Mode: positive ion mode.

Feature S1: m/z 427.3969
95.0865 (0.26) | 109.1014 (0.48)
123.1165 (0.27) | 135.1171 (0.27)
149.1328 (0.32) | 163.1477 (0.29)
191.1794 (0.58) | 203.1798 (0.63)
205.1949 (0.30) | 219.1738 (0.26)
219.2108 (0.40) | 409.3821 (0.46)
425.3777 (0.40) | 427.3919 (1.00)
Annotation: Ion formula C30H51O+; adduct and structure open. Likely class: Prenol lipids. Confidence 1.00. It comes off at 644 s.
Fragment ions: 95.0865 C7H11+ | 109.1014 C8H13+ | 135.1171 C10H15+ | 163.1477 C12H19+ | 191.1794 C14H23+ | 203.1798 C15H23+ | 205.1949 C15H25+ | 219.1738 C15H23O+ | 219.2108 C16H27+ | 409.3821 C30H49+ (loss of H2O) | 427.3919 C30H51O+ precursor

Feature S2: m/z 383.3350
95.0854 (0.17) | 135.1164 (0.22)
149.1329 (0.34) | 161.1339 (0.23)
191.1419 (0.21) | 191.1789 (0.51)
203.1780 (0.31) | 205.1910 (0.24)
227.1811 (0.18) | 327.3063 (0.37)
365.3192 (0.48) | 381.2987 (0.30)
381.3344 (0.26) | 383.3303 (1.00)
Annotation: Ion formula C27H43O+; adduct and structure open. Confidence 0.99. It comes off at 680 s.
Fragment ions: 95.0854 C7H11+ | 135.1164 C10H15+ | 161.1339 C12H17+ | 191.1419 C13H19O+ | 191.1789 C14H23+ | 203.1780 C15H23+ | 227.1811 C17H23+ | 327.3063 C24H39+ (loss of C3H4O) | 365.3192 C27H41+ (loss of H2O) | 383.3303 C27H43O+ precursor

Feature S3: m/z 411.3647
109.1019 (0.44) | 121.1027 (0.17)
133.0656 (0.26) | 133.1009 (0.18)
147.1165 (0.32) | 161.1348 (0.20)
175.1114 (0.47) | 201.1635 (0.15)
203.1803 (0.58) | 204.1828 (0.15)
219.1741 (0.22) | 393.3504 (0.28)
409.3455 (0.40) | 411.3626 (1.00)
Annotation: Ion formula C29H47O+; adduct and structure open. Confidence 1.00. It comes off at 690 s.
Fragment ions: 109.1019 C8H13+ | 133.0656 C9H9O+ | 133.1009 C10H13+ | 175.1114 C12H15O+ | 201.1635 C15H21+ | 203.1803 C15H23+ | 219.1741 C15H23O+ | 393.3504 C29H45+ (loss of H2O) | 411.3626 C29H47O+ precursor

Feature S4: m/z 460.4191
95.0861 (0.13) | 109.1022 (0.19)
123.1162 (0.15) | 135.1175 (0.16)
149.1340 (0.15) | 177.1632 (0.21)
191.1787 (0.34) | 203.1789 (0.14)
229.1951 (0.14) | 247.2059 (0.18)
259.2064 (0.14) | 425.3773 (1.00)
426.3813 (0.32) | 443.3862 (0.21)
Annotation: Ion C30H54NO2+, likely [M+NH4]+ of C30H50O2; structure open. Confidence 0.96. It comes off at 786 s.
Fragment ions: 95.0861 C7H11+ | 109.1022 C8H13+ | 135.1175 C10H15+ | 177.1632 C13H21+ | 191.1787 C14H23+ | 203.1789 C15H23+ | 229.1951 C17H25+ | 247.2059 C17H27O+ | 259.2064 C18H27O+ | 425.3773 C30H49O+ (loss of H2O + NH3) | 443.3862 C30H51O2+ (loss of NH3)

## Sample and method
Species: Euphorbia hyssopifolia
Mass spectrometer: Maxis II q-TOF
Preparation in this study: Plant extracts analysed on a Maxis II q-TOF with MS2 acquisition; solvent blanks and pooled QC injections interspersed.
Material: stem
Study: Various plant parts
Accession: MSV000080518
